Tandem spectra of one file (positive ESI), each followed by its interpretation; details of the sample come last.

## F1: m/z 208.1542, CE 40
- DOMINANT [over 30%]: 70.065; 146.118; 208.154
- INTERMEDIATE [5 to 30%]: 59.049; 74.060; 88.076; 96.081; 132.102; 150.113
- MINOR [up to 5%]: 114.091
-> The ion is C9H22NO4+. Elutes at 318 s.
Annotated peaks: 208.154: precursor; 150.113: C6H16NO3+ (loss of C3H6O); 146.118: C7H16NO2+ (loss of C2H6O2); 132.102: C6H14NO2+ (loss of C3H8O2); 96.081: C6H10N+; 88.076: C4H10NO+; 74.060: C3H8NO+; 70.065: C4H8N+; 59.049: C3H7O+

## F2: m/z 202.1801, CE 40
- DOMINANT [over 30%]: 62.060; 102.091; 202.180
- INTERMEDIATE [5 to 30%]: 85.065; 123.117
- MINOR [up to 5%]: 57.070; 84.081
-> Level 2: 4-Hydroxy-1-(2-hydroxyethyl)-2,2,6,6-tetramethylpiperidine | C11H23NO2 | [M+H]+ | CC1(C)CC(O)CC(C)(C)N1CCO. Elutes at 337 s.
Annotated peaks: 202.180: precursor; 123.117: C9H15+ (loss of C2H9NO2); 102.091: C5H12NO+; 85.065: C5H9O+; 84.081: C5H10N+ tetrahydropyridinium (piperidine type); 62.060: C2H8NO+

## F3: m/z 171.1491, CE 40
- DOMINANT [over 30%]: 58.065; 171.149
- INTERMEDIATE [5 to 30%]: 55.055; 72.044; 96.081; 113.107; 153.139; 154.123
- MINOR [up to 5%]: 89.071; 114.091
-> Likely formula C9H18N2O ([M+H]+, ion C9H19N2O+). Elutes at 339 s.
Annotated peaks: 171.149: precursor; 154.123: C9H16NO+ (loss of NH3); 153.139: C9H17N2+ (loss of H2O); 114.091: C6H12NO+ (loss of C3H7N); 113.107: C6H13N2+ (loss of C3H6O); 96.081: C6H10N+ (loss of C3H9NO); 89.071: C3H9N2O+ (loss of C6H10); 72.044: C3H6NO+ (loss of C6H13N); 58.065: C3H8N+; 55.055: C4H7+
Possible structures for C9H18N2O [M+H]+ (probability): 0.38 CC1(C)CC(=NO)CC(C)(C)N1; 0.62 none of these

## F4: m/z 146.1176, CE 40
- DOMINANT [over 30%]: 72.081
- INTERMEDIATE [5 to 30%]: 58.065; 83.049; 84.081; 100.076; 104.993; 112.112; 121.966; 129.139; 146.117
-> The ion is C7H16NO2+. Elutes at 341 s.
Annotated peaks: 146.117: precursor; 100.076: C5H10NO+ (loss of C2H6O); 84.081: C5H10N+ (loss of C2H6O2); 83.049: C5H7O+ (loss of C2H9NO); 72.081: C4H10N+ (loss of C3H6O2); 58.065: C3H8N+ (loss of C4H8O2)

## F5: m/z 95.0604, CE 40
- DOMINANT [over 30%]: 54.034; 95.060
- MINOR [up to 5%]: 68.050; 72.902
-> The ion is C5H7N2+. Elutes at 353 s.
Annotated peaks: 95.060: precursor; 54.034: C3H4N+ (loss of C2H3N)

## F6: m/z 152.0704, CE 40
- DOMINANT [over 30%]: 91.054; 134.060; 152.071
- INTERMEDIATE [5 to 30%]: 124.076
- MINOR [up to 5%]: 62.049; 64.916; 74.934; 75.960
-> The ion is C8H10NO2+. Elutes at 435 s.
Annotated peaks: 152.071: precursor; 134.060: C8H8NO+ (loss of H2O); 124.076: C7H10NO+ (loss of CO); 91.054: C7H7+ (loss of CH3NO2)

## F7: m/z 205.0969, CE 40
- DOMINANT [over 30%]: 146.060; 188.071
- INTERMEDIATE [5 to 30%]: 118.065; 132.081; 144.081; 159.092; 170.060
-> Neutral formula C11H12N2O2 ([M+H]+); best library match Tryptophan, SMILES [nH]1cc(CC(N)C(=O)O)c2ccccc12. No standard was run, so an isomer is possible. Elutes at 446 s.
Annotated peaks: 188.071: C11H10NO2+ (loss of NH3); 170.060: C11H8NO+ (loss of H2O + NH3); 159.092: C10H11N2+ tryptophan immonium; 146.060: C9H8NO+ (loss of C2H5NO); 144.081: C10H10N+ (loss of CH3NO2); 132.081: C9H10N+ from *Cc1c[nH]c2ccccc12; 118.065: C8H8N+ from *c1c[nH]c2ccccc12

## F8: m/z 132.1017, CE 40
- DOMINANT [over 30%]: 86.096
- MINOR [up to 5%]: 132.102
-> Likely formula C6H13NO2 ([M+H]+, ion C6H14NO2+). Elutes at 449 s.
Annotated peaks: 132.102: precursor; 86.096: C5H12N+ (loss of CH2O2)
Possible structures for C6H13NO2 [M+H]+ (probability): 0.47 Leucine, CC(C)CC(N)C(=O)O; 0.12 Isoleucine, CCC(C)C(N)C(=O)O; 0.03 Norleucine, CCCCC(N)C(=O)O; 0.38 none of these

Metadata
Organism or sample type: Mus musculus
Mass spectrometer: Thermo Q Exactive Plus Orbitrap
Treatment: untreated
Genotype: ApoE knockout
Material: bone marrow-derived macrophages
Sample: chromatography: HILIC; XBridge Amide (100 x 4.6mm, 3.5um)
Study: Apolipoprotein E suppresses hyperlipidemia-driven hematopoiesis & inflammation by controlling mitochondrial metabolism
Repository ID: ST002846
